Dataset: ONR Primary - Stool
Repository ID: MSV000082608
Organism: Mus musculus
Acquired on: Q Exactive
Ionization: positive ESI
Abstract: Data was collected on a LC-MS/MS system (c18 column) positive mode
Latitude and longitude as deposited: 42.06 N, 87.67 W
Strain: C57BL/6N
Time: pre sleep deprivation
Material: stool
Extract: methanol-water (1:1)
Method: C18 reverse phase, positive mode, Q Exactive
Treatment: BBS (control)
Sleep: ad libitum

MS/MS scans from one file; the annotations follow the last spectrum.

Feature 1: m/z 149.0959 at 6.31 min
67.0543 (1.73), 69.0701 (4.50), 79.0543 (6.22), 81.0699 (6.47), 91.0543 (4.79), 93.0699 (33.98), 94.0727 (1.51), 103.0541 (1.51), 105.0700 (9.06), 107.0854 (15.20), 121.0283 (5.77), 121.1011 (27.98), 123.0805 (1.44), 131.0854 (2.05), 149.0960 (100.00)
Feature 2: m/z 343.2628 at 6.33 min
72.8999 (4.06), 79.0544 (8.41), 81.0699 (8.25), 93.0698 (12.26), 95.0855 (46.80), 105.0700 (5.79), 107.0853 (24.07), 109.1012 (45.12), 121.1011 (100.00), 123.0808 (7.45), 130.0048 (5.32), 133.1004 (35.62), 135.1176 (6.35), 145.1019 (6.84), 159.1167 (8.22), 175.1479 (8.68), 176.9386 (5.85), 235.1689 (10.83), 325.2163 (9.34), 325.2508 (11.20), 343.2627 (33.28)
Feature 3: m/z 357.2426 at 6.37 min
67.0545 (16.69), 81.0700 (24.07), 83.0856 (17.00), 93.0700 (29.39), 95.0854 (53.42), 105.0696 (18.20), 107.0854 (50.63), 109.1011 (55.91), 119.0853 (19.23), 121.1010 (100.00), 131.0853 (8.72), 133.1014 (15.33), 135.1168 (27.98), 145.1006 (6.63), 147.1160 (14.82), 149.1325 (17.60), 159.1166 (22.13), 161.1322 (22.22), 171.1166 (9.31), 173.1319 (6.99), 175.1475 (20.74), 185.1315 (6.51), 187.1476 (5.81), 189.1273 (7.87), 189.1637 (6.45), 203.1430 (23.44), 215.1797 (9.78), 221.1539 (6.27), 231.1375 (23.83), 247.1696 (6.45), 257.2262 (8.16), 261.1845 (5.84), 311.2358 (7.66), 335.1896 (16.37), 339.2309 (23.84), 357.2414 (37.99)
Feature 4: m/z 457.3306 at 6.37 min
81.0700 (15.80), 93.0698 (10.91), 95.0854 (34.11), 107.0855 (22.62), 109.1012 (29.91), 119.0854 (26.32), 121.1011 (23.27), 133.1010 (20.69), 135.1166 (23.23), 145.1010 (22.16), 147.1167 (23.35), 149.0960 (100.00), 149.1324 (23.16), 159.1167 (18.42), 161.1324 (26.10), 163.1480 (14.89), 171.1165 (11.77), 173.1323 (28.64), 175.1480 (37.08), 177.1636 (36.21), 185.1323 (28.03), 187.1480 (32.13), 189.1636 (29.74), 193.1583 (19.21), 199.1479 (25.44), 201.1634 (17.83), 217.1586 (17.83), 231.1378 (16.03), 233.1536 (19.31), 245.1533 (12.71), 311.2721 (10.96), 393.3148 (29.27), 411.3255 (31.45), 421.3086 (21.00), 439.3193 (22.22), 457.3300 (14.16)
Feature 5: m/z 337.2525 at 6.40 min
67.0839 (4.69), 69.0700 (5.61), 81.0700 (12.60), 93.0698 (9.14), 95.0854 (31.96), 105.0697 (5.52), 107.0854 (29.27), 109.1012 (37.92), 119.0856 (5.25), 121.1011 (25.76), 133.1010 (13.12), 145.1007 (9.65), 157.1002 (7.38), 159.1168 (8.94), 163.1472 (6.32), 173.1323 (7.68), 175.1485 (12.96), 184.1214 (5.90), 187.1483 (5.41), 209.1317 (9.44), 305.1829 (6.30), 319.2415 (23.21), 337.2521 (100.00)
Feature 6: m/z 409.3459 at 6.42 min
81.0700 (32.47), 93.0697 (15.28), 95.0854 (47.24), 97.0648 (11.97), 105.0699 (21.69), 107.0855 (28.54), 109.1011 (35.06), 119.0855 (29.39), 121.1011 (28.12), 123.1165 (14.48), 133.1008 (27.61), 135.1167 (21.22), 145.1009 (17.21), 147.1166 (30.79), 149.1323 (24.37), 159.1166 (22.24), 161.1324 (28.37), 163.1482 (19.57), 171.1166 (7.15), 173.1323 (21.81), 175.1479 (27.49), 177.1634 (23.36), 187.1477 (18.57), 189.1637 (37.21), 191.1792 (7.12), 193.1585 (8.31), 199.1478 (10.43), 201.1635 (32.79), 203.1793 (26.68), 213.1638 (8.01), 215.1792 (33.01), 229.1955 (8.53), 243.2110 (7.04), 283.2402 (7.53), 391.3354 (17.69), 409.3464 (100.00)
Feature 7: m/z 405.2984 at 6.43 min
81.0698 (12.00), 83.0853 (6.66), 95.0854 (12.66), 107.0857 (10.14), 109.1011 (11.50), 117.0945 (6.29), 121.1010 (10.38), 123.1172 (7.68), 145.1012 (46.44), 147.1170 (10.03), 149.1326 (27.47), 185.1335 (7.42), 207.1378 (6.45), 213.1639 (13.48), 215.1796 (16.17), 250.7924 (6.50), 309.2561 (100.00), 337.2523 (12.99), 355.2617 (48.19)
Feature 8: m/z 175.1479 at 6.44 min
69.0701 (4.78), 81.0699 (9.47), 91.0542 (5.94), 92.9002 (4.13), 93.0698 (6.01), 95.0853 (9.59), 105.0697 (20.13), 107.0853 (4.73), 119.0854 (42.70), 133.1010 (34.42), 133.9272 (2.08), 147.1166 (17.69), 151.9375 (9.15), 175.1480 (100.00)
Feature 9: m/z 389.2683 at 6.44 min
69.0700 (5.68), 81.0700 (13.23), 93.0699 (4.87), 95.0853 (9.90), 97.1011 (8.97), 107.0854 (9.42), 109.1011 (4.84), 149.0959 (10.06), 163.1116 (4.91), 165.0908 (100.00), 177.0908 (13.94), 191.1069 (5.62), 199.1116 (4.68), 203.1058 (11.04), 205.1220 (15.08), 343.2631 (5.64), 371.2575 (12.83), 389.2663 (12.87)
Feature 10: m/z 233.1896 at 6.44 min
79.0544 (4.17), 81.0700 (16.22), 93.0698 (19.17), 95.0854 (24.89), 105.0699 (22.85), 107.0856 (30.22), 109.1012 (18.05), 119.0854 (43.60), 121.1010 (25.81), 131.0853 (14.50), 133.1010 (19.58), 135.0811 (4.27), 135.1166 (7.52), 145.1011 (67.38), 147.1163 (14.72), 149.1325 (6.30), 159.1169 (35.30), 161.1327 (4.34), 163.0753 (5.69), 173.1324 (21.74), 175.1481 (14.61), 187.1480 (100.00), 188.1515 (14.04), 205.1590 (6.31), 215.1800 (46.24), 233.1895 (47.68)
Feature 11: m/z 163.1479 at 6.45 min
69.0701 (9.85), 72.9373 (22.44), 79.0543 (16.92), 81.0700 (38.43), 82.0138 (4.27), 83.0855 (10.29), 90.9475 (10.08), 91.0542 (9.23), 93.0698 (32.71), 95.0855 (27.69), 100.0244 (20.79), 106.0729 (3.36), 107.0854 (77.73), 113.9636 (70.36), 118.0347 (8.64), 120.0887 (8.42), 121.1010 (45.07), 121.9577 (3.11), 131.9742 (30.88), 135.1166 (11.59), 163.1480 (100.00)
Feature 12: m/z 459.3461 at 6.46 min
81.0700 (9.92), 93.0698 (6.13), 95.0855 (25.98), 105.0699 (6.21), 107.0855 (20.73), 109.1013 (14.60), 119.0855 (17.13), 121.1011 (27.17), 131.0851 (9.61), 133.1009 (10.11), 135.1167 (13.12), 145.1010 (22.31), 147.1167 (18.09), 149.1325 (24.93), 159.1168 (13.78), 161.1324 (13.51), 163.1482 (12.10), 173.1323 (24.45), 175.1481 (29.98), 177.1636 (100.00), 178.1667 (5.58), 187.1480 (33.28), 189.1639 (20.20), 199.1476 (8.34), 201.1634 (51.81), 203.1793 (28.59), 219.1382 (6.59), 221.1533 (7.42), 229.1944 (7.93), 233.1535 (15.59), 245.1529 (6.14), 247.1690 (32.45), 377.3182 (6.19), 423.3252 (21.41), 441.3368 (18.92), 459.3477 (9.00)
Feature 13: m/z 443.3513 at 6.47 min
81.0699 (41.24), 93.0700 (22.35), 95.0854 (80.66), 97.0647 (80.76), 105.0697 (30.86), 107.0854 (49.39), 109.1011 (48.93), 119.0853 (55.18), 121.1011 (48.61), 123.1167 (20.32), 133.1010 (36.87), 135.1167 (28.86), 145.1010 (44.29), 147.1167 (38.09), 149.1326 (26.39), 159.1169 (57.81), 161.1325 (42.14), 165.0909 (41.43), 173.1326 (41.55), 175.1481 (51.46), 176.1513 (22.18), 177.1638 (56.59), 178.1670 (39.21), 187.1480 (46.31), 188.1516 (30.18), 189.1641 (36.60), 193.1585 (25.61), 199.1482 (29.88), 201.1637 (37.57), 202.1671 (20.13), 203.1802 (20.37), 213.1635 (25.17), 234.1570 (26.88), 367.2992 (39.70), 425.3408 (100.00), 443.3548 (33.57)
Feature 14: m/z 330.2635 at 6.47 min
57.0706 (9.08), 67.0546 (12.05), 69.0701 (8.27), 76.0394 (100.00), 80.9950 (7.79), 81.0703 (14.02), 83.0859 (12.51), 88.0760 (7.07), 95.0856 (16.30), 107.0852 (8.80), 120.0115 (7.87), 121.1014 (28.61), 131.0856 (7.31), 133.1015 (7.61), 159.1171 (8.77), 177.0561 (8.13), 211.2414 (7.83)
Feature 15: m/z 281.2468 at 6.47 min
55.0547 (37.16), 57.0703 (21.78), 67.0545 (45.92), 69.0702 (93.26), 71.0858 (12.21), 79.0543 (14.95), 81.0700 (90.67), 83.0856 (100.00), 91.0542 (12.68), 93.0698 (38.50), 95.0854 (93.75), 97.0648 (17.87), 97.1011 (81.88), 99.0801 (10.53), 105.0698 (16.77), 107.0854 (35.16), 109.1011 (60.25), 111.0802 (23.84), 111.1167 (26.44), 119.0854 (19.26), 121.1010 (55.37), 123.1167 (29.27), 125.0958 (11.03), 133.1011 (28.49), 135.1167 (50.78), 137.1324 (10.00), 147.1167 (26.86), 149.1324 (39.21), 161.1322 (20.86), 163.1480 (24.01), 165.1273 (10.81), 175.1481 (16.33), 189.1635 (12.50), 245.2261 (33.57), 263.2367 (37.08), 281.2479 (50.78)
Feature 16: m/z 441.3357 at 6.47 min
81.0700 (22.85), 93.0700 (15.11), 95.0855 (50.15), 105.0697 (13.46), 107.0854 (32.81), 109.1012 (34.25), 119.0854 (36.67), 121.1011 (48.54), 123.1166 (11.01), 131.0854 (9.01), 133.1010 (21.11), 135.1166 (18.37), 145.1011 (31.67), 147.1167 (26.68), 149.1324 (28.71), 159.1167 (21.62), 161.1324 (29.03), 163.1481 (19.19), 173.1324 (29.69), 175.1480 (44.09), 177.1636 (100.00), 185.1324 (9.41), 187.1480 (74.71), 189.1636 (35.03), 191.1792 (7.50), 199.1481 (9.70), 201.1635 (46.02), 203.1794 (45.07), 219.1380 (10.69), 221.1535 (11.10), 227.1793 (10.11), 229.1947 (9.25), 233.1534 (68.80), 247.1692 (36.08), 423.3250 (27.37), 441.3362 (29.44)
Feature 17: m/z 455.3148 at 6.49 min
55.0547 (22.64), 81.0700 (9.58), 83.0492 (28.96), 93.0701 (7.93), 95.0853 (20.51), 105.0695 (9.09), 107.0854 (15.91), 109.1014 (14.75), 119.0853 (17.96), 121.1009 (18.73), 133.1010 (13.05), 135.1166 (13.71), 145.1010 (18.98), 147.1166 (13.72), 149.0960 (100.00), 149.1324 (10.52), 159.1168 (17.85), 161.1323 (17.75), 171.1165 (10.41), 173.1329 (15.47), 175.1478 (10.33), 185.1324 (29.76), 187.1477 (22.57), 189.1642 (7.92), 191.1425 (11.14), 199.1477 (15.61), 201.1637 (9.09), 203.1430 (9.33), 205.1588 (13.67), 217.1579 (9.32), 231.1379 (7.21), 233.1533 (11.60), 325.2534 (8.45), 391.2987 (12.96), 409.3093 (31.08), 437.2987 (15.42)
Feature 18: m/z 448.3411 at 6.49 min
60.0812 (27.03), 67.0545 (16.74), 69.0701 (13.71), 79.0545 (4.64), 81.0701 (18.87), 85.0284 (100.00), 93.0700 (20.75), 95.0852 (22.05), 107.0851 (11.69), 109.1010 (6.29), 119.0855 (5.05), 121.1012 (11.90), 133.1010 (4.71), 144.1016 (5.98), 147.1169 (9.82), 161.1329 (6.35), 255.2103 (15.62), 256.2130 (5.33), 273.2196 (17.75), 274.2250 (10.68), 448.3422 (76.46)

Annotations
1 (149.0959): Ion formula C10H13O+; adduct and structure open.
Peak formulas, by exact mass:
- 149.0960: C10H13O+ (precursor)
- 131.0854: C10H11+ loss of H2O
- 123.0805: C8H11O+ loss of C2H2
- 121.1011: C9H13+ loss of CO
- 107.0854: C8H11+ loss of C2H2O
- 105.0700: C8H9+ loss of C2H4O
- 103.0541: C8H7+ loss of C2H6O
- 93.0699: C7H9+ loss of C3H4O
- 91.0543: C7H7+ loss of C3H6O
- 81.0699: C6H9+ loss of C4H4O
- 79.0543: C6H7+ loss of C4H6O
- 69.0701: C5H9+ loss of C5H4O
- 67.0543: C5H7+ loss of C5H6O
2 (343.2628): Ion formula probably C23H35O2+.
Peak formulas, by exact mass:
- 343.2627: C23H35O2+ (precursor)
- 325.2508: C23H33O+ loss of H2O
- 235.1689: C15H23O2+
- 175.1479: C13H19+
- 159.1167: C12H15+
- 145.1019: C11H13+
- 135.1176: C10H15+
- 133.1004: C10H13+
- 123.0808: C8H11O+
- 121.1011: C9H13+
- 109.1012: C8H13+
- 107.0853: C8H11+
- 105.0700: C8H9+
- 95.0855: C7H11+
- 93.0698: C7H9+
- 81.0699: C6H9+
- 79.0544: C6H7+
3 (357.2426): Ion formula C23H33O3+; adduct and structure open.
Peak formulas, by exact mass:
- 357.2414: C23H33O3+ (precursor)
- 339.2309: C23H31O2+ loss of H2O
- 311.2358: C22H31O+ loss of CH2O2
- 261.1845: C17H25O2+ loss of C6H8O
- 257.2262: C19H29+
- 247.1696: C16H23O2+
- 231.1375: C15H19O2+
- 221.1539: C14H21O2+
- 215.1797: C16H23+
- 203.1430: C14H19O+
- 189.1637: C14H21+
- 189.1273: C13H17O+
- 187.1476: C14H19+
- 185.1315: C14H17+
- 175.1475: C13H19+
- 173.1319: C13H17+
- 171.1166: C13H15+
- 161.1322: C12H17+
- 159.1166: C12H15+
- 149.1325: C11H17+
- 147.1160: C11H15+
- 145.1006: C11H13+
- 135.1168: C10H15+
- 133.1014: C10H13+
- 131.0853: C10H11+
- 121.1010: C9H13+
- 119.0853: C9H11+
- 109.1011: C8H13+
- 107.0854: C8H11+
- 105.0696: C8H9+
- 95.0854: C7H11+
- 93.0700: C7H9+
- 83.0856: C6H11+
- 81.0700: C6H9+
- 67.0545: C5H7+
4 (457.3306): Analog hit: Betulonic acid | C=C(C)C1CCC2(C(=O)O)CCC3(C)C(CCC4C5(C)CCC(=O)C(C)(C)C5CCC43C)C12 | [M+H]+ | delta +1.9793 | +O -CH2. So [M+H]+ of C29H44O4. The formula is firmer than the structure.
Peak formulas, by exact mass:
- 457.3300: C29H45O4+ (precursor)
- 439.3193: C29H43O3+ loss of H2O
- 411.3255: C28H43O2+ loss of CH2O2
- 393.3148: C28H41O+ loss of CH2O2 + H2O
- 233.1536: C15H21O2+
- 217.1586: C15H21O+
- 201.1634: C15H21+
- 193.1583: C13H21O+
- 189.1636: C14H21+
- 187.1480: C14H19+
- 185.1323: C14H17+
- 177.1636: C13H21+
- 175.1480: C13H19+
- 173.1323: C13H17+
- 171.1165: C13H15+
- 163.1480: C12H19+
- 161.1324: C12H17+
- 159.1167: C12H15+
- 149.1324: C11H17+
- 149.0960: C10H13O+
- 147.1167: C11H15+
- 145.1010: C11H13+
- 135.1166: C10H15+
- 133.1010: C10H13+
- 121.1011: C9H13+
- 119.0854: C9H11+
- 109.1012: C8H13+
- 107.0855: C8H11+
- 95.0854: C7H11+
- 93.0698: C7H9+
- 81.0700: C6H9+
5 (337.2525): Ion formula C24H33O+; adduct and structure open.
Peak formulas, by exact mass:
- 337.2521: C24H33O+ (precursor)
- 319.2415: C24H31+ loss of H2O
- 209.1317: C16H17+
- 187.1483: C14H19+
- 175.1485: C13H19+
- 173.1323: C13H17+
- 163.1472: C12H19+
- 159.1168: C12H15+
- 157.1002: C12H13+
- 145.1007: C11H13+
- 133.1010: C10H13+
- 121.1011: C9H13+
- 119.0856: C9H11+
- 109.1012: C8H13+
- 107.0854: C8H11+
- 105.0697: C8H9+
- 95.0854: C7H11+
- 93.0698: C7H9+
- 81.0700: C6H9+
- 69.0700: C5H9+
6 (409.3459): Ion formula C29H45O+; adduct and structure open.
Peak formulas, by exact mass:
- 409.3464: C29H45O+ (precursor)
- 391.3354: C29H43+ loss of H2O
- 243.2110: C18H27+
- 229.1955: C17H25+
- 215.1792: C16H23+
- 213.1638: C16H21+
- 203.1793: C15H23+
- 201.1635: C15H21+
- 199.1478: C15H19+
- 193.1585: C13H21O+
- 191.1792: C14H23+
- 189.1637: C14H21+
- 187.1477: C14H19+
- 177.1634: C13H21+
- 175.1479: C13H19+
- 173.1323: C13H17+
- 171.1166: C13H15+
- 163.1482: C12H19+
- 161.1324: C12H17+
- 159.1166: C12H15+
- 149.1323: C11H17+
- 147.1166: C11H15+
- 145.1009: C11H13+
- 135.1167: C10H15+
- 133.1008: C10H13+
- 123.1165: C9H15+
- 121.1011: C9H13+
- 119.0855: C9H11+
- 109.1011: C8H13+
- 107.0855: C8H11+
- 105.0699: C8H9+
- 97.0648: C6H9O+
- 95.0854: C7H11+
- 93.0697: C7H9+
- 81.0700: C6H9+
7 (405.2984): Level 3: C25H40O4 | [M+H]+ | methyl (3alpha)-3-hydroxy-12-oxocholan-24-oate or isomer | COC(=O)CCC(C)C1CCC2C3CCC4CC(O)CCC4(C)C3CC(=O)C12C.
Peak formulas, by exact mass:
- 355.2617: C24H35O2+ loss of CH6O2
- 337.2523: C24H33O+ loss of CH8O3
- 309.2561: C23H33+ loss of C2H8O4
- 215.1796: C16H23+
- 213.1639: C16H21+
- 149.1326: C11H17+
- 147.1170: C11H15+
- 145.1012: C11H13+
- 121.1010: C9H13+
- 109.1011: C8H13+
- 107.0857: C8H11+
- 95.0854: C7H11+
- 81.0698: C6H9+
8 (175.1479): Ion formula C13H19+; adduct and structure open.
Peak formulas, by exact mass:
- 175.1480: C13H19+ (precursor)
- 147.1166: C11H15+ loss of C2H4
- 133.1010: C10H13+ loss of C3H6
- 119.0854: C9H11+ loss of C4H8
- 107.0853: C8H11+ loss of C5H8
- 105.0697: C8H9+ loss of C5H10
- 95.0853: C7H11+ loss of C6H8
- 93.0698: C7H9+ loss of C6H10
- 91.0542: C7H7+ loss of C6H12
- 81.0699: C6H9+ loss of C7H10
- 69.0701: C5H9+
Candidates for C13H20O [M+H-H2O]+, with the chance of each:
- 0.12 2,5,5-trimethyl-1,3,6,7-tetrahydronaphthalen-2-ol, CC1(O)CC=C2C(=CCCC2(C)C)C1
- 0.03 CC1=CC2=CC(O)CC(C)(C)C2CC1 (in silico)
- 0.85 none of these
9 (389.2683): Ion formula C24H37O4+; adduct and structure open.
Peak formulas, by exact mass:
- 389.2663: C24H37O4+ (precursor)
- 371.2575: C24H35O3+ loss of H2O
- 343.2631: C23H35O2+ loss of CH2O2
- 205.1220: C13H17O2+
- 203.1058: C13H15O2+
- 199.1116: C14H15O+
- 191.1069: C12H15O2+
- 177.0908: C11H13O2+
- 165.0908: C10H13O2+
- 163.1116: C11H15O+
- 149.0959: C10H13O+
- 109.1011: C8H13+
- 107.0854: C8H11+
- 97.1011: C7H13+
- 95.0853: C7H11+
- 93.0699: C7H9+
- 81.0700: C6H9+
- 69.0700: C5H9+
10 (233.1896): Ion formula C16H25O+; adduct and structure open.
Peak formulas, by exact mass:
- 233.1895: C16H25O+ (precursor)
- 215.1800: C16H23+ loss of H2O
- 205.1590: C14H21O+ loss of C2H4
- 187.1480: C14H19+ loss of C2H6O
- 175.1481: C13H19+ loss of C3H6O
- 173.1324: C13H17+ loss of C3H8O
- 161.1327: C12H17+ loss of C4H8O
- 159.1169: C12H15+ loss of C4H10O
- 149.1325: C11H17+ loss of C5H8O
- 147.1163: C11H15+ loss of C5H10O
- 145.1011: C11H13+ loss of C5H12O
- 135.1166: C10H15+ loss of C6H10O
- 135.0811: C9H11O+ loss of C7H14
- 133.1010: C10H13+
- 131.0853: C10H11+
- 121.1010: C9H13+
- 119.0854: C9H11+
- 109.1012: C8H13+
- 107.0856: C8H11+
- 105.0699: C8H9+
- 95.0854: C7H11+
- 93.0698: C7H9+
- 81.0700: C6H9+
- 79.0544: C6H7+
11 (163.1479): Ion formula C12H19+; adduct and structure open.
Peak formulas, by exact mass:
- 163.1480: C12H19+ (precursor)
- 135.1166: C10H15+ loss of C2H4
- 121.1010: C9H13+ loss of C3H6
- 107.0854: C8H11+ loss of C4H8
- 95.0855: C7H11+ loss of C5H8
- 93.0698: C7H9+ loss of C5H10
- 91.0542: C7H7+ loss of C5H12
- 83.0855: C6H11+ loss of C6H8
- 81.0700: C6H9+ loss of C6H10
- 79.0543: C6H7+ loss of C6H12
- 69.0701: C5H9+ loss of C7H10
12 (459.3461): Likely formula C29H46O4 ([M+H]+, ion C29H47O4+). Class: Prenol lipids.
Peak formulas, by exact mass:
- 459.3477: C29H47O4+ (precursor)
- 441.3368: C29H45O3+ loss of H2O
- 423.3252: C29H43O2+ loss of 2 H2O
- 377.3182: C28H41+ loss of CH6O4
- 247.1690: C16H23O2+
- 245.1529: C16H21O2+
- 233.1535: C15H21O2+
- 229.1944: C17H25+
- 221.1533: C14H21O2+
- 219.1382: C14H19O2+
- 203.1793: C15H23+
- 201.1634: C15H21+
- 199.1476: C15H19+
- 189.1639: C14H21+
- 187.1480: C14H19+
- 177.1636: C13H21+
- 175.1481: C13H19+
- 173.1323: C13H17+
- 163.1482: C12H19+
- 161.1324: C12H17+
- 159.1168: C12H15+
- 149.1325: C11H17+
- 147.1167: C11H15+
- 145.1010: C11H13+
- 135.1167: C10H15+
- 133.1009: C10H13+
- 131.0851: C10H11+
- 121.1011: C9H13+
- 119.0855: C9H11+
- 109.1013: C8H13+
- 107.0855: C8H11+
- 105.0699: C8H9+
- 95.0855: C7H11+
- 93.0698: C7H9+
- 81.0700: C6H9+
13 (443.3513): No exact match. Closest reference: Betulonic acid, C=C(C)C1CCC2(C(=O)O)CCC3(C)C(CCC4C5(C)CCC(=O)C(C)(C)C5CCC43C)C12 ([M+H]+ 455.3520), shifted by -12.0000 (-C). That gives C29H46O3 ([M+H]+). The formula is firmer than the structure.
Peak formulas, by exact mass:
- 443.3548: C29H47O3+ (precursor)
- 425.3408: C29H45O2+ loss of H2O
- 213.1635: C16H21+
- 203.1802: C15H23+
- 201.1637: C15H21+
- 189.1641: C14H21+
- 187.1480: C14H19+
- 177.1638: C13H21+
- 175.1481: C13H19+
- 173.1326: C13H17+
- 161.1325: C12H17+
- 159.1169: C12H15+
- 149.1326: C11H17+
- 147.1167: C11H15+
- 145.1010: C11H13+
- 135.1167: C10H15+
- 133.1010: C10H13+
- 123.1167: C9H15+
- 121.1011: C9H13+
- 119.0853: C9H11+
- 109.1011: C8H13+
- 107.0854: C8H11+
- 105.0697: C8H9+
- 95.0854: C7H11+
- 93.0700: C7H9+
- 81.0699: C6H9+
14 (330.2635): Likely formula C18H35NO4 ([M+H]+, ion C18H36NO4+).
Peak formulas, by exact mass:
- 211.2414: C15H31+
- 159.1171: C12H15+
- 133.1015: C10H13+
- 131.0856: C10H11+
- 121.1014: C9H13+
- 107.0852: C8H11+
- 95.0856: C7H11+
- 88.0760: C4H10NO+
- 83.0859: C6H11+
- 81.0703: C6H9+
- 76.0394: C2H6NO2+
- 69.0701: C5H9+
- 67.0546: C5H7+
- 57.0706: C4H9+
Candidates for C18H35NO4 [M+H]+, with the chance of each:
- 0.13 3-hydroxyhexadecanoyl glycine, CCCCCCCCCCCCCC(O)CC(=O)NCC(=O)O
- 0.13 CCCCCCC(O)CCCCCCCCC(=O)NCC(=O)O (in silico)
- 0.07 O=C(O)CNC(=O)CCCCCCCCCCCCCCCO (in silico)
- 0.67 none of these
15 (281.2468): Ion formula C18H33O2+; adduct and structure open. Class: Fatty Acyls.
Peak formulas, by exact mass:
- 281.2479: C18H33O2+ (precursor)
- 263.2367: C18H31O+ loss of H2O
- 245.2261: C18H29+ loss of 2 H2O
- 165.1273: C11H17O+
- 163.1480: C12H19+
- 149.1324: C11H17+
- 147.1167: C11H15+
- 137.1324: C10H17+
- 135.1167: C10H15+
- 133.1011: C10H13+
- 125.0958: C8H13O+
- 123.1167: C9H15+
- 121.1010: C9H13+
- 119.0854: C9H11+
- 111.1167: C8H15+
- 111.0802: C7H11O+
- 109.1011: C8H13+
- 107.0854: C8H11+
- 105.0698: C8H9+
- 99.0801: C6H11O+
- 97.1011: C7H13+
- 97.0648: C6H9O+
- 95.0854: C7H11+
- 93.0698: C7H9+
- 91.0542: C7H7+
- 83.0856: C6H11+
- 81.0700: C6H9+
- 79.0543: C6H7+
- 71.0858: C5H11+
- 69.0702: C5H9+
- 67.0545: C5H7+
- 57.0703: C4H9+
- 55.0547: C4H7+
16 (441.3357): Level 3: related to the [M+H]+ ion of Betulonic acid, C=C(C)C1CCC2(C(=O)O)CCC3(C)C(CCC4C5(C)CCC(=O)C(C)(C)C5CCC43C)C12, with -CH2 (-14.0157 Da). That gives C29H44O3 ([M+H]+). Suggests one CH2 fewer (demethylated form or lower homolog). The link is tentative. May be an in-source fragment of 12.
Peak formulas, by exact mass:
- 441.3362: C29H45O3+ (precursor)
- 423.3250: C29H43O2+ loss of H2O
- 233.1534: C15H21O2+
- 227.1793: C17H23+
- 219.1380: C14H19O2+
- 203.1794: C15H23+
- 201.1635: C15H21+
- 199.1481: C15H19+
- 191.1792: C14H23+
- 189.1636: C14H21+
- 187.1480: C14H19+
- 185.1324: C14H17+
- 177.1636: C13H21+
- 175.1480: C13H19+
- 173.1324: C13H17+
- 163.1481: C12H19+
- 161.1324: C12H17+
- 159.1167: C12H15+
- 149.1324: C11H17+
- 147.1167: C11H15+
- 145.1011: C11H13+
- 135.1166: C10H15+
- 133.1010: C10H13+
- 131.0854: C10H11+
- 123.1166: C9H15+
- 121.1011: C9H13+
- 119.0854: C9H11+
- 109.1012: C8H13+
- 107.0854: C8H11+
- 105.0697: C8H9+
- 95.0855: C7H11+
- 93.0700: C7H9+
- 81.0700: C6H9+
17 (455.3148): Likely formula C29H42O4 ([M+H]+, ion C29H43O4+).
Peak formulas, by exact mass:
- 409.3093: C28H41O2+ loss of CH2O2
- 391.2987: C28H39O+ loss of CH2O2 + H2O
- 325.2534: C23H33O+
- 233.1533: C15H21O2+
- 231.1379: C15H19O2+
- 217.1579: C15H21O+
- 205.1588: C14H21O+
- 203.1430: C14H19O+
- 201.1637: C15H21+
- 199.1477: C15H19+
- 191.1425: C13H19O+
- 189.1642: C14H21+
- 187.1477: C14H19+
- 185.1324: C14H17+
- 175.1478: C13H19+
- 173.1329: C13H17+
- 171.1165: C13H15+
- 161.1323: C12H17+
- 159.1168: C12H15+
- 149.1324: C11H17+
- 149.0960: C10H13O+
- 147.1166: C11H15+
- 145.1010: C11H13+
- 135.1166: C10H15+
- 133.1010: C10H13+
- 121.1009: C9H13+
- 119.0853: C9H11+
- 109.1014: C8H13+
- 107.0854: C8H11+
- 105.0695: C8H9+
- 95.0853: C7H11+
- 93.0701: C7H9+
- 83.0492: C5H7O+
- 81.0700: C6H9+
- 55.0547: C4H7+
18 (448.3411): C27H45NO4, [M+H]+: CAR 20:4 or an isomer (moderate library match).
Peak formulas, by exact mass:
- 448.3422: C27H46NO4+ (precursor)
- 161.1329: C12H17+
- 147.1169: C11H15+
- 144.1016: C7H14NO2+
- 133.1010: C10H13+
- 121.1012: C9H13+
- 119.0855: C9H11+
- 109.1010: C8H13+
- 107.0851: C8H11+
- 95.0852: C7H11+
- 93.0700: C7H9+
- 85.0284: C4H5O2+
- 81.0701: C6H9+
- 79.0545: C6H7+
- 69.0701: C5H9+
- 67.0545: C5H7+
- 60.0812: C3H10N+
